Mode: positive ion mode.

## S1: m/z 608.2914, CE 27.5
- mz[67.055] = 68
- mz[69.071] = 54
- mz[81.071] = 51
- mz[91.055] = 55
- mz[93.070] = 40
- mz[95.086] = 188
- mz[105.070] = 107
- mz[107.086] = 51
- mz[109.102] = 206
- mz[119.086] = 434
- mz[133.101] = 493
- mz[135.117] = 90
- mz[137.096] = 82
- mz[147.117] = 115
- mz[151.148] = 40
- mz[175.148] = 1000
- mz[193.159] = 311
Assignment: Likely formula C27H42O14 ([M+NH4]+, ion C27H46NO14+). (p = 0.99).
Peak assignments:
  193.159 C13H21O+
  175.148 C13H19+
  151.148 C11H19+
  147.117 C11H15+
  137.096 C9H13O+
  135.117 C10H15+
  133.101 C10H13+
  119.086 C9H11+
  109.102 C8H13+
  107.086 C8H11+
  105.070 C8H9+
  95.086 C7H11+
  93.070 C7H9+
  91.055 C7H7+
  81.071 C6H9+
  69.071 C5H9+
  67.055 C5H7+

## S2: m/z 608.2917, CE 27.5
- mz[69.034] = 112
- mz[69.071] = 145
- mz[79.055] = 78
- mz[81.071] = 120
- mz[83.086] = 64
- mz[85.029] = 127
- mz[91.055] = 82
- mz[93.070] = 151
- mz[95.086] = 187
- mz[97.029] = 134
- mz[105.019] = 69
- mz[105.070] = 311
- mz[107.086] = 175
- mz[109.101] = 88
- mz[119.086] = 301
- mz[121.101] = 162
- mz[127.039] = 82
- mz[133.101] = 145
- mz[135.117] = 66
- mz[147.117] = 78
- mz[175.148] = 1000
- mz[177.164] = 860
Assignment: Likely formula C27H42O14 ([M+NH4]+, ion C27H46NO14+). (p = 0.97).
Peak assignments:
  177.164 C13H21+
  175.148 C13H19+
  147.117 C11H15+
  135.117 C10H15+
  133.101 C10H13+
  127.039 C6H7O3+
  121.101 C9H13+
  119.086 C9H11+
  109.101 C8H13+
  107.086 C8H11+
  105.070 C8H9+
  105.019 C3H5O4+
  97.029 C5H5O2+
  95.086 C7H11+
  93.070 C7H9+
  91.055 C7H7+
  85.029 C4H5O2+
  83.086 C6H11+
  81.071 C6H9+
  79.055 C6H7+
  69.071 C5H9+
  69.034 C4H5O+

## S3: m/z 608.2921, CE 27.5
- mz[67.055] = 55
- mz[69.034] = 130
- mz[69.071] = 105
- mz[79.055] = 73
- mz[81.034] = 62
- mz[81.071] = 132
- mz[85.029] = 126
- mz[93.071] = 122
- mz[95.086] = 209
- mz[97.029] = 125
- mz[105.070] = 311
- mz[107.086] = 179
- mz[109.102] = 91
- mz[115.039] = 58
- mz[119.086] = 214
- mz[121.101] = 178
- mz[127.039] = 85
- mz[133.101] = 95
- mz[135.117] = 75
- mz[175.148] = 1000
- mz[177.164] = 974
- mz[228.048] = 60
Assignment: Likely formula C27H42O14 ([M+NH4]+, ion C27H46NO14+). (p = 0.97).
Peak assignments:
  177.164 C13H21+
  175.148 C13H19+
  135.117 C10H15+
  133.101 C10H13+
  127.039 C6H7O3+
  121.101 C9H13+
  119.086 C9H11+
  115.039 C5H7O3+
  109.102 C8H13+
  107.086 C8H11+
  105.070 C8H9+
  97.029 C5H5O2+
  95.086 C7H11+
  93.071 C7H9+
  85.029 C4H5O2+
  81.071 C6H9+
  81.034 C5H5O+
  79.055 C6H7+
  69.071 C5H9+
  69.034 C4H5O+
  67.055 C5H7+

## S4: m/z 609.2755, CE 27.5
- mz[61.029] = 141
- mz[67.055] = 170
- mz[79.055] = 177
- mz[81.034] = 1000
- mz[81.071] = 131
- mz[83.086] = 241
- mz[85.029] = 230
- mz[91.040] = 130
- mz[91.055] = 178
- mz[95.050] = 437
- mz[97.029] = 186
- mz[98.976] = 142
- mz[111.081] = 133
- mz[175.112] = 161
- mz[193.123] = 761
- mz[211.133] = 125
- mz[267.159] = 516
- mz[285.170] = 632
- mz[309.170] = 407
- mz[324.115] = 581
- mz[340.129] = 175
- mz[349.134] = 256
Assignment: Likely formula C27H44O15 ([M+H]+, ion C27H45O15+). (p = 0.85).
Peak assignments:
  349.134 C11H25O12+
  324.115 C23H16O2+•
  309.170 C17H25O5+
  285.170 C15H25O5+
  267.159 C15H23O4+
  211.133 C12H19O3+
  193.123 C12H17O2+
  175.112 C12H15O+
  111.081 C7H11O+
  97.029 C5H5O2+
  95.050 C6H7O+
  91.055 C7H7+
  91.040 C3H7O3+
  85.029 C4H5O2+
  83.086 C6H11+
  81.071 C6H9+
  81.034 C5H5O+
  79.055 C6H7+
  67.055 C5H7+
  61.029 C2H5O2+

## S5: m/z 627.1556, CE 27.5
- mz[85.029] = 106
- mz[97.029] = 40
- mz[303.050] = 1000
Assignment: Quercetin 3-O-sophoroside, O=c1c(OC2OC(CO)C(O)C(O)C2OC2OC(CO)C(O)C(O)C2O)c(-c2ccc(O)c(O)c2)oc2cc(O)cc(O)c12 or a close isomer (C27H30O17, [M+H]+). (p = 0.96).
Possible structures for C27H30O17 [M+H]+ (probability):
  q-Gal-glu, O=c1c(OC2OC(CO)C(O)C(O)C2O)c(-c2ccc(O)c(O)c2)oc2cc(OC3OC(CO)C(O)C(O)C3O)cc(O)c12: 0.24
  Quercetin 3-gentiobioside, O=c1c(OC2OC(COC3OC(CO)C(O)C(O)C3O)C(O)C(O)C2O)c(-c2ccc(O)c(O)c2)oc2cc(O)cc(O)c12: 0.07
  Quercetin 3-O-sophoroside, O=c1c(OC2OC(CO)C(O)C(O)C2OC2OC(CO)C(O)C(O)C2O)c(-c2ccc(O)c(O)c2)oc2cc(O)cc(O)c12: 0.07
  Quercetin-3,4'-O-di-beta-glucoside, O=c1c(OC2OC(CO)C(O)C(O)C2O)c(-c2ccc(OC3OC(CO)C(O)C(O)C3O)c(O)c2)oc2cc(O)cc(O)c12: 0.04
  Quercetin 3-beta-laminaribioside, O=c1c(OC2OC(CO)C(O)C(OC3OC(CO)C(O)C(O)C3O)C2O)c(-c2ccc(O)c(O)c2)oc2cc(O)cc(O)c12: 0.04
  something else: 0.54
Peak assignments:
  303.050 C15H11O7+
  97.029 C5H5O2+
  85.029 C4H5O2+

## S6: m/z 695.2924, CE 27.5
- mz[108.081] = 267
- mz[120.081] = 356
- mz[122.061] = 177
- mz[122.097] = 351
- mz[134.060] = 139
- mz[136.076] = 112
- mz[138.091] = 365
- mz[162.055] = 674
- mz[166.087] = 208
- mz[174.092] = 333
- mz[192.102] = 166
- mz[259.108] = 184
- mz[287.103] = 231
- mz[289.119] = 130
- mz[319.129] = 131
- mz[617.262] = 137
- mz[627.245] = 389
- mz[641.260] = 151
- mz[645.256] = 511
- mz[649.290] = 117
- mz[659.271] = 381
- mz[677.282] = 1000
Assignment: Likely formula C35H42N4O11 ([M+H]+, ion C35H43N4O11+). Class: Tetrapyrroles and derivatives. (p = 0.98).
Peak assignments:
  677.282 C35H41N4O10+ loss of H2O
  659.271 C35H39N4O9+ loss of 2 H2O
  649.290 C34H41N4O9+ loss of CH2O2
  645.256 C34H37N4O9+ loss of CH6O2
  627.245 C34H35N4O8+ loss of CH8O3
  617.262 C33H37N4O8+ loss of C2H6O3
  319.129 C16H19N2O5+
  289.119 C15H17N2O4+
  287.103 C15H15N2O4+
  259.108 C14H15N2O3+
  192.102 C11H14NO2+
  174.092 C11H12NO+
  166.087 C9H12NO2+
  162.055 C9H8NO2+
  138.091 C8H12NO+
  136.076 C8H10NO+
  134.060 C8H8NO+
  122.097 C8H12N+
  122.061 C7H8NO+
  120.081 C8H10N+
  108.081 C7H10N+

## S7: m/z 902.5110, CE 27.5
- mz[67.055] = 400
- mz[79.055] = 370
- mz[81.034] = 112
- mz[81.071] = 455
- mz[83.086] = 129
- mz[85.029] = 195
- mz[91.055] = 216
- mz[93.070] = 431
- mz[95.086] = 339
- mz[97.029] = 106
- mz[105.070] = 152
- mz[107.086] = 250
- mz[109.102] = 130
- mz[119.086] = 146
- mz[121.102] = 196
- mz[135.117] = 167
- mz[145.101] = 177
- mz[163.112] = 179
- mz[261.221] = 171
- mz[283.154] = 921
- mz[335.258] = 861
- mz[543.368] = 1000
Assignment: Likely formula C45H72O17 ([M+NH4]+, ion C45H76NO17+). (p = 0.94).
Peak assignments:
  543.368 C33H51O6+
  335.258 C21H35O3+
  283.154 C15H23O5+
  261.221 C18H29O+
  163.112 C11H15O+
  145.101 C11H13+
  135.117 C10H15+
  121.102 C9H13+
  119.086 C9H11+
  109.102 C8H13+
  107.086 C8H11+
  105.070 C8H9+
  97.029 C5H5O2+
  95.086 C7H11+
  93.070 C7H9+
  91.055 C7H7+
  85.029 C4H5O2+
  83.086 C6H11+
  81.071 C6H9+
  81.034 C5H5O+
  79.055 C6H7+
  67.055 C5H7+

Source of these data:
Species named by the depositors: Calystegia hederacea
Mass spectrometer: Q Exactive
Title: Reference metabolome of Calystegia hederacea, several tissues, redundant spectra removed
